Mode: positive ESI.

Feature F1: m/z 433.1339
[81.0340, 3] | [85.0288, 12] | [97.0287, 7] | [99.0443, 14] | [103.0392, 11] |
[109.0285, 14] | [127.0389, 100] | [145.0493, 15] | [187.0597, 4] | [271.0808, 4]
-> Ion formula C18H25O12+; adduct and structure open. May be an in-source fragment. Confidence 1.00. Observed at 5.2 min.
Assigned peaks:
85.0288 C4H5O2+
97.0287 C5H5O2+
99.0443 C5H7O2+
103.0392 C4H7O3+
109.0285 C6H5O2+
127.0389 C6H7O3+
145.0493 C6H9O4+
187.0597 C8H11O5+

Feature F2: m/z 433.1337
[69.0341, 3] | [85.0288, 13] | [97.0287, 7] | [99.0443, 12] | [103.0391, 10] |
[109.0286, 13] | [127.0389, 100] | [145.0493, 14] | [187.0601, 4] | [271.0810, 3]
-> Ion formula C18H25O12+; adduct and structure open. May be an in-source fragment. Confidence 1.00. Observed at 5.2 min.
Assigned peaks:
85.0288 C4H5O2+
97.0287 C5H5O2+
99.0443 C5H7O2+
103.0391 C4H7O3+
109.0286 C6H5O2+
127.0389 C6H7O3+
145.0493 C6H9O4+
187.0601 C8H11O5+

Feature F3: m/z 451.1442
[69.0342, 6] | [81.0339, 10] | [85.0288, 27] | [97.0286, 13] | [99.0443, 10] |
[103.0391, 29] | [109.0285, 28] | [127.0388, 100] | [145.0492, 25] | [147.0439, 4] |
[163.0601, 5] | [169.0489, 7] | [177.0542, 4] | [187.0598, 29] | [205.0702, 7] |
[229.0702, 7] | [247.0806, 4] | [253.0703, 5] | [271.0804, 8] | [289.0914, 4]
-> Ion formula C18H27O13+; adduct and structure open. Confidence 1.00. Observed at 5.2 min.
Assigned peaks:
69.0342 C4H5O+
81.0339 C5H5O+
85.0288 C4H5O2+
97.0286 C5H5O2+
99.0443 C5H7O2+
103.0391 C4H7O3+
109.0285 C6H5O2+
127.0388 C6H7O3+
145.0492 C6H9O4+
163.0601 C6H11O5+
169.0489 C8H9O4+
187.0598 C8H11O5+
205.0702 C8H13O6+
229.0702 C10H13O6+
253.0703 C12H13O6+

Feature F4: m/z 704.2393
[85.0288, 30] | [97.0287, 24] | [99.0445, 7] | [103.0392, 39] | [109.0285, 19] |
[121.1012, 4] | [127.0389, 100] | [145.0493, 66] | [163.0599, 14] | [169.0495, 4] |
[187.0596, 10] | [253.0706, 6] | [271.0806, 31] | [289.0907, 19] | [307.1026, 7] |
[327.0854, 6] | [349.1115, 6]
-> Likely formula C30H38O18 ([M+NH4]+, ion C30H42NO18+). Confidence 0.97. Observed at 5.2 min.
Assigned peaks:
85.0288 C4H5O2+
97.0287 C5H5O2+
99.0445 C5H7O2+
103.0392 C4H7O3+
109.0285 C6H5O2+
127.0389 C6H7O3+
145.0493 C6H9O4+
163.0599 C6H11O5+
187.0596 C8H11O5+
253.0706 C12H13O6+
271.0806 C12H15O7+
307.1026 C12H19O9+

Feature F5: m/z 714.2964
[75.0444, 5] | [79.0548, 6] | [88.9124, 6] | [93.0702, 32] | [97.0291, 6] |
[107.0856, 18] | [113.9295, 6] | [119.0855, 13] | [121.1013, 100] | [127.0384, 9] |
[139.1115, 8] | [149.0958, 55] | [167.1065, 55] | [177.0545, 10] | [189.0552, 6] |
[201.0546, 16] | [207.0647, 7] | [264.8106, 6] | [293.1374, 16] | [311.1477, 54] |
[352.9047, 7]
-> Likely formula C33H44O16 ([M+NH4]+, ion C33H48NO16+). Confidence 0.98. Observed at 5.2 min.
Assigned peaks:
75.0444 C3H7O2+
79.0548 C6H7+
93.0702 C7H9+
97.0291 C5H5O2+
107.0856 C8H11+
119.0855 C9H11+
121.1013 C9H13+
127.0384 C6H7O3+
139.1115 C9H15O+
149.0958 C10H13O+
167.1065 C10H15O2+
177.0545 C10H9O3+
189.0552 C11H9O3+
201.0546 C12H9O3+
207.0647 C11H11O4+

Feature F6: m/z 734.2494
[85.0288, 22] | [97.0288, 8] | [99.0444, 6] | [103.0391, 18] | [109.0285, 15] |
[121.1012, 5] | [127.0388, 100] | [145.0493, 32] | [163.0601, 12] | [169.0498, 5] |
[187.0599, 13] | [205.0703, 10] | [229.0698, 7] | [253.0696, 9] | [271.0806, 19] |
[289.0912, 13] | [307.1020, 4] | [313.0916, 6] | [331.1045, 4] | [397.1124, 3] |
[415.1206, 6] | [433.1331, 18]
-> Likely formula C31H40O19 ([M+NH4]+, ion C31H44NO19+). Confidence 0.98. Observed at 5.2 min.
Assigned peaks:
85.0288 C4H5O2+
97.0288 C5H5O2+
99.0444 C5H7O2+
103.0391 C4H7O3+
109.0285 C6H5O2+
121.1012 C9H13+
127.0388 C6H7O3+
145.0493 C6H9O4+
163.0601 C6H11O5+
169.0498 C8H9O4+
187.0599 C8H11O5+
205.0703 C8H13O6+
271.0806 C12H15O7+
289.0912 C12H17O8+
313.0916 C14H17O8+
433.1331 C18H25O12+

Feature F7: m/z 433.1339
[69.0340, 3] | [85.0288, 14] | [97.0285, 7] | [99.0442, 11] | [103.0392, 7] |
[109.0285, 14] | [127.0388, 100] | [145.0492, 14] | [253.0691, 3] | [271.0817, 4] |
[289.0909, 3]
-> Ion formula C18H25O12+; adduct and structure open. May be an in-source fragment. Confidence 1.00. Observed at 5.2 min.
Assigned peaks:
85.0288 C4H5O2+
97.0285 C5H5O2+
99.0442 C5H7O2+
103.0392 C4H7O3+
109.0285 C6H5O2+
127.0388 C6H7O3+
145.0492 C6H9O4+

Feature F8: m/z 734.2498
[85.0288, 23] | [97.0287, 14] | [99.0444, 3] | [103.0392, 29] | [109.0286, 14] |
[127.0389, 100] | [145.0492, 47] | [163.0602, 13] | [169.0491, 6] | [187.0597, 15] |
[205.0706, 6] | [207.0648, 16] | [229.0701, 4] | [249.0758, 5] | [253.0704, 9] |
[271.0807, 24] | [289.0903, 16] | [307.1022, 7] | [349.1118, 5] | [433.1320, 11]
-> Likely formula C31H40O19 ([M+NH4]+, ion C31H44NO19+). Confidence 0.98. Observed at 5.2 min.
Assigned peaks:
85.0288 C4H5O2+
97.0287 C5H5O2+
103.0392 C4H7O3+
109.0286 C6H5O2+
127.0389 C6H7O3+
145.0492 C6H9O4+
163.0602 C6H11O5+
169.0491 C8H9O4+
187.0597 C8H11O5+
205.0706 C8H13O6+
207.0648 C11H11O4+
249.0758 C13H13O5+
253.0704 C12H13O6+
271.0807 C12H15O7+
307.1022 C12H19O9+

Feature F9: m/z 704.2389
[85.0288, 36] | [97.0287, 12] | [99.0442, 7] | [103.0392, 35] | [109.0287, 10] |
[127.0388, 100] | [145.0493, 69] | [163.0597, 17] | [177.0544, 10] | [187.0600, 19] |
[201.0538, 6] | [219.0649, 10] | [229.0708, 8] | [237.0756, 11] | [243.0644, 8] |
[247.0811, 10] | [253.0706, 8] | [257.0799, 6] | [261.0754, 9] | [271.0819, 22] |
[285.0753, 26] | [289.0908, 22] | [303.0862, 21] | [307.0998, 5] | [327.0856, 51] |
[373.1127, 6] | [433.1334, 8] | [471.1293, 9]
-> Likely formula C30H38O18 ([M+NH4]+, ion C30H42NO18+). Confidence 0.99. Observed at 5.2 min.
Assigned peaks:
85.0288 C4H5O2+
97.0287 C5H5O2+
99.0442 C5H7O2+
103.0392 C4H7O3+
109.0287 C6H5O2+
127.0388 C6H7O3+
145.0493 C6H9O4+
163.0597 C6H11O5+
177.0544 C10H9O3+
187.0600 C8H11O5+
219.0649 C12H11O4+
229.0708 C10H13O6+
237.0756 C12H13O5+
247.0811 C10H15O7+
253.0706 C12H13O6+
261.0754 C14H13O5+
271.0819 C12H15O7+
285.0753 C16H13O5+
303.0862 C16H15O6+
327.0856 C18H15O6+
373.1127 C16H21O10+
433.1334 C18H25O12+

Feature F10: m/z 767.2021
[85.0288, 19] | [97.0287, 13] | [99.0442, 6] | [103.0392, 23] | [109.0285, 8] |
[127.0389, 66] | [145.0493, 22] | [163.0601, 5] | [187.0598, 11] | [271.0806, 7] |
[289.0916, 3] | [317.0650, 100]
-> Ion formula C34H39O20+; adduct and structure open. Confidence 0.98. Observed at 5.2 min.
Assigned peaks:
85.0288 C4H5O2+
97.0287 C5H5O2+
99.0442 C5H7O2+
103.0392 C4H7O3+
109.0285 C6H5O2+
127.0389 C6H7O3+
145.0493 C6H9O4+
163.0601 C6H11O5+
187.0598 C8H11O5+
271.0806 C12H15O7+
317.0650 C16H13O7+

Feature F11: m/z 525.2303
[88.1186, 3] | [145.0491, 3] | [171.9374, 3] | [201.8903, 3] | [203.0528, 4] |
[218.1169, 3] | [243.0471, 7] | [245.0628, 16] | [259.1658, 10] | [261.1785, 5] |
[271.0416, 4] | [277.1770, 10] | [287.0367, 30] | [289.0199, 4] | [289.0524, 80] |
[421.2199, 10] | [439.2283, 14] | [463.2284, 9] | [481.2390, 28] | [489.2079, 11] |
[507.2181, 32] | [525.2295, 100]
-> Likely formula C24H38O11 ([M+Na]+, ion C24H38NaO11+). Confidence 0.91. Observed at 5.2 min.
Assigned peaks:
145.0491 C6H9O4+
203.0528 C6H12NaO6+
243.0471 C8H12NaO7+
245.0628 C8H14NaO7+
277.1770 C15H26NaO3+
287.0367 C9H12NaO9+
289.0199 C10H9O10+
289.0524 C9H14NaO9+
421.2199 C21H34NaO7+
525.2295 C24H38NaO11+ precursor

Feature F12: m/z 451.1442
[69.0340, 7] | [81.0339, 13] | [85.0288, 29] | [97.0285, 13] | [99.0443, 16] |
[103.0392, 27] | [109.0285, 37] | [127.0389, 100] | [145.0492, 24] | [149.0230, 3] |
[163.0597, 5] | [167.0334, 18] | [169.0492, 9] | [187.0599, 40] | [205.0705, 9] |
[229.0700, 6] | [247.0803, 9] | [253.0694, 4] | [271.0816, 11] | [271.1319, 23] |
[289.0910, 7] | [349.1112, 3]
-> Ion formula C18H27O13+; adduct and structure open. Confidence 1.00. Observed at 5.2 min.
Assigned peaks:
69.0340 C4H5O+
81.0339 C5H5O+
85.0288 C4H5O2+
97.0285 C5H5O2+
99.0443 C5H7O2+
103.0392 C4H7O3+
109.0285 C6H5O2+
127.0389 C6H7O3+
145.0492 C6H9O4+
163.0597 C6H11O5+
167.0334 C8H7O4+
169.0492 C8H9O4+
187.0599 C8H11O5+
205.0705 C8H13O6+
229.0700 C10H13O6+
271.0816 C12H15O7+

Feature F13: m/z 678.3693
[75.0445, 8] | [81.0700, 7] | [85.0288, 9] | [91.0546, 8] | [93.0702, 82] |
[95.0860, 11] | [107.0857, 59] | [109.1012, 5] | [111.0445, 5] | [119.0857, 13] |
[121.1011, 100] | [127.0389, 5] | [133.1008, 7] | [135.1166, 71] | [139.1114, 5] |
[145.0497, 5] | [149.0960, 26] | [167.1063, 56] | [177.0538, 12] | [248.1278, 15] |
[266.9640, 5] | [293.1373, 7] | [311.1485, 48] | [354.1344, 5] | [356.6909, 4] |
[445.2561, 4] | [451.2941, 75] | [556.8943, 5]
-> Ion formula C32H56NO14+; adduct and structure open. Confidence 1.00. Observed at 5.2 min.
Assigned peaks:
75.0445 C3H7O2+
81.0700 C6H9+
85.0288 C4H5O2+
91.0546 C7H7+
93.0702 C7H9+
95.0860 C7H11+
107.0857 C8H11+
109.1012 C8H13+
111.0445 C6H7O2+
119.0857 C9H11+
121.1011 C9H13+
127.0389 C6H7O3+
133.1008 C10H13+
135.1166 C10H15+
139.1114 C9H15O+
145.0497 C6H9O4+
149.0960 C10H13O+
167.1063 C10H15O2+
177.0538 C10H9O3+
248.1278 C14H18NO3+
311.1485 C16H23O6+
354.1344 C20H20NO5+
451.2941 C25H41NO6+•

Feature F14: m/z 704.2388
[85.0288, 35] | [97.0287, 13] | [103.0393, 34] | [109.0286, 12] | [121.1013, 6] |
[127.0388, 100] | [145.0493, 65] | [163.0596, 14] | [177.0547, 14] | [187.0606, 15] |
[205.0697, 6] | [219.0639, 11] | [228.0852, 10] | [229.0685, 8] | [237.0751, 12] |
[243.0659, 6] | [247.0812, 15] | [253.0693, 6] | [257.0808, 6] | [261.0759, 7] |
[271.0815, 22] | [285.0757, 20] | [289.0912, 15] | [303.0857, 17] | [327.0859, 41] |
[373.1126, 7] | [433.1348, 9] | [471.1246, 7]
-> Likely formula C30H38O18 ([M+NH4]+, ion C30H42NO18+). Confidence 0.98. Observed at 5.2 min.
Assigned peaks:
85.0288 C4H5O2+
97.0287 C5H5O2+
103.0393 C4H7O3+
109.0286 C6H5O2+
121.1013 C9H13+
127.0388 C6H7O3+
145.0493 C6H9O4+
163.0596 C6H11O5+
177.0547 C10H9O3+
187.0606 C8H11O5+
237.0751 C12H13O5+
243.0659 C14H11O4+
247.0812 C10H15O7+
257.0808 C15H13O4+
261.0759 C14H13O5+
271.0815 C12H15O7+
285.0757 C16H13O5+
289.0912 C12H17O8+
303.0857 C16H15O6+
327.0859 C18H15O6+
373.1126 C16H21O10+
433.1348 C18H25O12+

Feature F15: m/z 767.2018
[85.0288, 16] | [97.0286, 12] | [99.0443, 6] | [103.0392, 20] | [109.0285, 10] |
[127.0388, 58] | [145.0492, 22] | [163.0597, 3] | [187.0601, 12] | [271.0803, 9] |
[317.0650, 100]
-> Ion formula C34H39O20+; adduct and structure open. Confidence 0.98. Observed at 5.2 min.
Assigned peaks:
85.0288 C4H5O2+
97.0286 C5H5O2+
99.0443 C5H7O2+
103.0392 C4H7O3+
109.0285 C6H5O2+
127.0388 C6H7O3+
145.0492 C6H9O4+
187.0601 C8H11O5+
317.0650 C16H13O7+

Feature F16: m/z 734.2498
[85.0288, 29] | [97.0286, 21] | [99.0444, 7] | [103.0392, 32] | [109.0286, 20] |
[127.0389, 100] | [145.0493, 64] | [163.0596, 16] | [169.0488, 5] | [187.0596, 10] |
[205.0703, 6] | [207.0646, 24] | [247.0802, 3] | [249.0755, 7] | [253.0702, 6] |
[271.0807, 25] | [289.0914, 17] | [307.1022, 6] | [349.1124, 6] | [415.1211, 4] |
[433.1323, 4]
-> Likely formula C31H40O19 ([M+NH4]+, ion C31H44NO19+). Confidence 0.98. Observed at 5.3 min.
Assigned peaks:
85.0288 C4H5O2+
97.0286 C5H5O2+
99.0444 C5H7O2+
103.0392 C4H7O3+
109.0286 C6H5O2+
127.0389 C6H7O3+
145.0493 C6H9O4+
163.0596 C6H11O5+
169.0488 C8H9O4+
187.0596 C8H11O5+
205.0703 C8H13O6+
207.0646 C11H11O4+
249.0755 C13H13O5+
253.0702 C12H13O6+
271.0807 C12H15O7+
289.0914 C12H17O8+
307.1022 C12H19O9+
349.1124 C14H21O10+

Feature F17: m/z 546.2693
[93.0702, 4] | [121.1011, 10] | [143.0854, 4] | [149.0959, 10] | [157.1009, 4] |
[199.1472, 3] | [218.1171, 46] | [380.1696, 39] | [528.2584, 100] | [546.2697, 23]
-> Ion formula C29H40NO9+; adduct and structure open. Confidence 0.96. Observed at 5.3 min.
Assigned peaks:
93.0702 C7H9+
121.1011 C9H13+
143.0854 C11H11+
149.0959 C10H13O+
157.1009 C12H13+
218.1171 C13H16NO2+
380.1696 C19H26NO7+
528.2584 C29H38NO8+ (loss of H2O)
546.2697 C29H40NO9+ precursor

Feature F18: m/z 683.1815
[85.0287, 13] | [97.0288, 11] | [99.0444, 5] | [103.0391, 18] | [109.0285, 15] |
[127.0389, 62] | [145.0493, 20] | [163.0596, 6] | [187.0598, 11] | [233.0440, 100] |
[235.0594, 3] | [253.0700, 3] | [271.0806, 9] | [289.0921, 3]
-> Ion formula C30H35O18+; adduct and structure open. Confidence 0.97. Observed at 5.3 min.
Assigned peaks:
85.0287 C4H5O2+
97.0288 C5H5O2+
99.0444 C5H7O2+
103.0391 C4H7O3+
109.0285 C6H5O2+
127.0389 C6H7O3+
145.0493 C6H9O4+
163.0596 C6H11O5+
187.0598 C8H11O5+
233.0440 C12H9O5+
271.0806 C12H15O7+

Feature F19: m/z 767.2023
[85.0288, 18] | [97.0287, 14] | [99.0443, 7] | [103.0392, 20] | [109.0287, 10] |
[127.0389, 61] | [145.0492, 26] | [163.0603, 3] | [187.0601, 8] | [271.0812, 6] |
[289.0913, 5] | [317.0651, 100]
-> Ion formula C34H39O20+; adduct and structure open. Confidence 0.98. Observed at 5.3 min.
Assigned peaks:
85.0288 C4H5O2+
97.0287 C5H5O2+
99.0443 C5H7O2+
103.0392 C4H7O3+
109.0287 C6H5O2+
127.0389 C6H7O3+
145.0492 C6H9O4+
187.0601 C8H11O5+
271.0812 C12H15O7+
289.0913 C12H17O8+
317.0651 C16H13O7+

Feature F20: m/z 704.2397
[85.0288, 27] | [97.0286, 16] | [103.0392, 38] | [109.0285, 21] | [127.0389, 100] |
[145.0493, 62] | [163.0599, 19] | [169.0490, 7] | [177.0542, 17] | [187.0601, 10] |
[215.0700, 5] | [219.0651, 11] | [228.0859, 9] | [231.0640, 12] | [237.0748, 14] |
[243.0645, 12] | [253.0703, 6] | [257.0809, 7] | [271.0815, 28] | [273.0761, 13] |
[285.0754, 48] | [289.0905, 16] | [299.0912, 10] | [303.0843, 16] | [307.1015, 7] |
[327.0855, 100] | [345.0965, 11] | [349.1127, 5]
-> Likely formula C30H38O18 ([M+NH4]+, ion C30H42NO18+). Class: Saccharolipids. Confidence 0.98. Observed at 5.3 min.
Assigned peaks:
85.0288 C4H5O2+
97.0286 C5H5O2+
103.0392 C4H7O3+
109.0285 C6H5O2+
127.0389 C6H7O3+
145.0493 C6H9O4+
163.0599 C6H11O5+
169.0490 C8H9O4+
177.0542 C10H9O3+
187.0601 C8H11O5+
215.0700 C13H11O3+
219.0651 C12H11O4+
228.0859 C10H14NO5+
243.0645 C14H11O4+
253.0703 C12H13O6+
257.0809 C15H13O4+
271.0815 C12H15O7+
273.0761 C15H13O5+
285.0754 C16H13O5+
299.0912 C17H15O5+
327.0855 C18H15O6+
345.0965 C18H17O7+
349.1127 C14H21O10+

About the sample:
Species: Citrus limonia
Instrument: Orbitrap Fusion
Study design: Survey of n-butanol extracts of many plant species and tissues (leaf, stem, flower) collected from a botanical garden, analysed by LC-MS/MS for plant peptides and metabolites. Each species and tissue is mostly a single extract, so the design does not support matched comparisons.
Material: stem
Setting: botanical garden, adult live plants
Title: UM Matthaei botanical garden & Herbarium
